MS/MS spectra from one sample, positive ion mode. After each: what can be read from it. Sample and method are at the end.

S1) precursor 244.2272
# large (above 30% of base peak)
62.0605 [C2H8NO+]
# medium (5-30%)
244.2271 [C14H30NO2+ precursor], 227.2010 [C14H27O2+ (loss of NH3)], 109.1013 [C8H13+], 95.0857 [C7H11+], 81.0702 [C6H9+], 71.0859 [C5H11+], 57.0704 [C4H9+]
# small (below 5%)
226.2168 [C14H28NO+ (loss of H2O)], 183.1750 [C12H23O+ (loss of C2H7NO)], 123.1171 [C9H15+], 99.0806, 97.1014 [C7H13+], 85.1013 [C6H13+], 83.0857 [C6H11+], 76.0760, 69.0703 [C5H9+], 67.0547 [C5H7+]
Assignment: Neutral formula C14H29NO2 ([M+H]+); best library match N-lauroylethanolamine, SMILES CCCCCCCCCCCC(=O)NCCO. Chain isomers are possible. It comes off at 4.0 min.

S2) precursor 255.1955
# large (above 30% of base peak)
127.0756 [C7H11O2+]
# medium (5-30%)
237.1853 [C15H25O2+ (loss of H2O)], 153.1277 [C10H17O+], 141.0912 [C8H13O2+], 135.1170 [C10H15+], 123.1170 [C9H15+], 121.1013 [C9H13+], 113.0962 [C7H13O+], 109.1013 [C8H13+], 107.0857 [C8H11+], 95.0857 [C7H11+], 93.0700 [C7H9+], 85.0650 [C5H9O+], 81.0701 [C6H9+], 69.0703 [C5H9+], 67.0546 [C5H7+], 57.0704 [C4H9+]
# small (below 5%)
219.1748 [C15H23O+ (loss of 2 H2O)], 209.1905 [C14H25O+ (loss of CH2O2)], 201.1641 [C15H21+ (loss of 3 H2O)], 137.0963, 119.0858 [C9H11+], 111.0806 [C7H11O+], 97.0650, 83.0858 [C6H11+], 79.0545 [C6H7+], 71.0495, 57.0340
Assignment: Ion formula C15H27O3+; adduct and structure open. Estimated probability 1.00. It comes off at 4.0 min.

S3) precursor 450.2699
# large (above 30% of base peak)
115.0756 [C6H11O2+], 101.0599 [C5H9O2+], 83.0494 [C5H7O+]
# medium (5-30%)
215.1282 [C11H19O4+], 201.1123 [C10H17O4+], 183.1019 [C10H15O3+], 133.0861 [C6H13O3+], 129.0912 [C7H13O2+], 119.0704 [C5H11O3+], 97.0650 [C6H9O+], 87.0443 [C4H7O2+], 73.0651 [C4H9O+], 69.0703 [C5H9+], 69.0339 [C4H5O+], 55.0548 [C4H7+]
# small (below 5%)
447.3481, 233.1386 [C11H21O5+], 229.1436, 219.1230, 197.1175, 187.0970, 169.0862 [C9H13O3+], 116.0788, 59.0497
Assignment: Likely formula C21H36O9 ([M+NH4]+, ion C21H40NO9+). Estimated probability 0.99. It comes off at 4.0 min.

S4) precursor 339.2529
# large (above 30% of base peak)
339.2515 [C20H35O4+ precursor], 321.2426 [C20H33O3+ (loss of H2O)], 303.2316 [C20H31O2+ (loss of 2 H2O)]
# medium (5-30%)
322.2458, 293.2473 [C19H33O2+ (loss of CH2O2)], 275.2369 [C19H31O+ (loss of CH2O2 + H2O)], 265.2526, 265.1798 [C16H25O3+ (loss of C4H10O)], 251.2009, 179.1432 [C12H19O+], 151.1120 [C10H15O+], 135.1170 [C10H15+], 133.1013 [C10H13+], 125.0964 [C8H13O+], 123.1169 [C9H15+], 123.0806 [C8H11O+], 121.1013 [C9H13+], 119.0858 [C9H11+], 109.1013 [C8H13+], 107.0856 [C8H11+], 99.0806 [C6H11O+], 95.0856 [C7H11+], 93.0700 [C7H9+], 81.0701 [C6H9+], 71.0859, 71.0495, 69.0703, 67.0546
Assignment: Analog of FA 18:2;O; mass difference +42.0106, +C2H2O. (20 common, 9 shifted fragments) Likely C20H34O4, observed as [M+H]+. The formula is firmer than the structure. It comes off at 4.0 min.

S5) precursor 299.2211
# large (above 30% of base peak)
267.1956 [C16H27O3+ (loss of CH4O)], 249.1851 [C16H25O2+ (loss of CH6O2)], 95.0856 [C7H11+], 57.0704 [C4H9+]
# medium (5-30%)
171.1170, 151.1120 [C10H15O+], 147.1170 [C11H15+], 137.0963 [C9H13O+], 133.1013 [C10H13+], 125.0963 [C8H13O+], 123.0806 [C8H11O+], 121.1013 [C9H13+], 119.0857 [C9H11+], 109.1013 [C8H13+], 107.0857 [C8H11+], 105.0700 [C8H9+], 99.0806 [C6H11O+], 97.1013 [C7H13+], 93.0700 [C7H9+], 91.0543 [C7H7+], 85.0650 [C5H9O+], 83.0858 [C6H11+], 81.0701 [C6H9+], 79.0545 [C6H7+], 71.0859 [C5H11+], 69.0703 [C5H9+], 67.0546 [C5H7+], 55.0548 [C4H7+]
Assignment: Ion formula C17H31O4+; adduct and structure open. Estimated probability 1.00. It comes off at 4.0 min.

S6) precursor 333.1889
# large (above 30% of base peak)
115.0755 [C6H11O2+], 101.0599 [C5H9O2+], 83.0494 [C5H7O+], 55.0548 [C4H7+]
# medium (5-30%)
133.0861 [C6H13O3+], 73.0651 [C4H9O+]
# small (below 5%)
183.1022, 131.0857, 119.0705, 116.0788, 95.0856, 91.0543, 81.0701, 67.0546
Assignment: Likely formula C16H28O7 ([M+H]+, ion C16H29O7+). Class: Fatty Acyls. Estimated probability 0.98. It comes off at 4.0 min.

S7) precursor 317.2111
# large (above 30% of base peak)
317.2101 [C18H30NaO3+ precursor], 299.2003 [C18H28NaO2+ (loss of H2O)], 187.1484 [C14H19+], 147.1170 [C11H15+], 145.1015 [C11H13+], 133.1014 [C10H13+], 131.0858 [C10H11+], 121.1013 [C9H13+], 119.0857 [C9H11+], 117.0700 [C9H9+], 109.1013 [C8H13+], 107.0856 [C8H11+], 105.0700 [C8H9+], 95.0857 [C7H11+], 93.0700 [C7H9+], 91.0544 [C7H7+], 83.0858 [C6H11+], 83.0494 [C5H7O+], 81.0701 [C6H9+], 79.0545 [C6H7+], 69.0703 [C5H9+], 67.0546 [C5H7+], 55.0548 [C4H7+]
# medium (5-30%)
249.1851 [C16H25O2+ (loss of C2H5NaO)], 161.1328 [C12H17+], 125.0963 [C8H13O+], 97.1013 [C7H13+], 71.0495 [C4H7O+]
Assignment: Ion formula C18H30NaO3+; adduct and structure open. This ion alone may not settle the call. Estimated probability 0.94. It comes off at 4.0 min.

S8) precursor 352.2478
# large (above 30% of base peak)
319.2268, 149.0965 [C10H13O+], 145.1014 [C11H13+], 135.1172, 133.1014 [C10H13+], 131.0857 [C10H11+], 129.0700 [C10H9+], 125.0963, 123.0807 [C8H11O+], 121.1014 [C9H13+], 119.0857 [C9H11+], 117.0700 [C9H9+], 109.1014 [C8H13+], 109.0649 [C7H9O+], 107.0857 [C8H11+], 105.0700 [C8H9+], 95.0857 [C7H11+], 95.0493 [C6H7O+], 93.0700 [C7H9+], 91.0543 [C7H7+], 81.0702 [C6H9+], 79.0545 [C6H7+], 69.0703 [C5H9+], 67.0547 [C5H7+], 55.0548 [C4H7+]
# medium (5-30%)
301.2158, 159.1171 [C12H15+], 135.0806 [C9H11O+]
Assignment: Formula C20H30O4, ion [M+NH4]+. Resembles 7-hydroxy-1,4a-dimethyl-9-oxo-7-propan-2-yl-2,3,4,4b,5,6,10,10a-octahydrophenanthrene-1-carboxylic acid (CC(C)C1(O)C=C2C(=O)CC3C(C)(C(=O)O)CCCC3(C)C2CC1) but not peak for peak; possibly an isomer. It comes off at 4.0 min.

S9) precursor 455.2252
# large (above 30% of base peak)
455.2258 [C21H36NaO9+ precursor], 337.1624 [C16H26NaO6+], 241.1049 [C10H18NaO5+], 237.1100 [C11H18NaO4+]
# medium (5-30%)
341.1577, 223.0945 [C10H16NaO4+], 141.0524 [C5H10NaO3+]
# small (below 5%)
342.1613, 338.1655, 242.1080, 238.1129, 224.0980, 123.0420
Assignment: Likely formula C21H36O9 ([M+Na]+, ion C21H36NaO9+). Estimated probability 0.99. It comes off at 4.0 min.

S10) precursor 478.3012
# large (above 30% of base peak)
115.0756 [C6H11O2+], 101.0599 [C5H9O2+], 83.0494 [C5H7O+]
# medium (5-30%)
233.1388 [C11H21O5+], 215.1282 [C11H19O4+], 201.1125 [C10H17O4+], 183.1019 [C10H15O3+], 133.0862 [C6H13O3+], 119.0705 [C5H11O3+], 97.0650 [C6H9O+], 69.0703 [C5H9+], 55.0548 [C4H7+]
# small (below 5%)
478.3020 [C23H44NO9+ precursor], 333.1909 [C16H29O7+], 315.1809, 301.1642, 229.1440, 211.1325, 197.1180, 116.0788, 84.0527, 73.0653
Assignment: Likely formula C23H40O9 ([M+NH4]+, ion C23H44NO9+). Class: Carboxylic acids and derivatives. Estimated probability 0.98. It comes off at 4.0 min.

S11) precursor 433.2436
# large (above 30% of base peak)
115.0755 [C6H11O2+], 101.0599 [C5H9O2+], 83.0494 [C5H7O+]
# medium (5-30%)
183.1019 [C10H15O3+], 73.0651 [C4H9O+], 55.0548 [C4H7+]
# small (below 5%)
215.1282, 201.1125, 133.0861 [C6H13O3+], 119.0855, 119.0706
Assignment: Ion formula C21H37O9+; adduct and structure open. Estimated probability 0.95. It comes off at 4.0 min.

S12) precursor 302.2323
# large (above 30% of base peak)
267.1956 [C16H27O3+ (loss of H2O + NH3)], 249.1851 [C16H25O2+ (loss of 2 H2O + NH3)], 189.1125 [C9H17O4+], 133.1014 [C10H13+], 125.0963 [C8H13O+], 123.0806 [C8H11O+], 121.1013 [C9H13+], 109.1013 [C8H13+], 107.0857 [C8H11+], 99.0806 [C6H11O+], 97.1013 [C7H13+], 95.0857 [C7H11+], 93.0700 [C7H9+], 83.0858 [C6H11+], 83.0494 [C5H7O+], 81.0701 [C6H9+], 71.0859 [C5H11+], 67.0546 [C5H7+], 55.0548 [C4H7+]
# medium (5-30%)
221.1904 [C15H25O+ (loss of CH7NO3)], 151.1120 [C10H15O+], 137.0963 [C9H13O+], 135.1169 [C10H15+], 131.0857 [C10H11+], 119.0857 [C9H11+], 91.0543 [C7H7+], 79.0545 [C6H7+], 69.0703 [C5H9+]
Assignment: Likely formula C16H28O4 ([M+NH4]+, ion C16H32NO4+). Estimated probability 0.90. It comes off at 4.0 min.

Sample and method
Source given for the study: environmental samples
Acquired on: Q Exactive
Preparation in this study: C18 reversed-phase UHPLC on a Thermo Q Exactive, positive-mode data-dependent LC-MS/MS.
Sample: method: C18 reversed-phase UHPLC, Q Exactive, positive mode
Dataset: EMP 500 Metabolomics
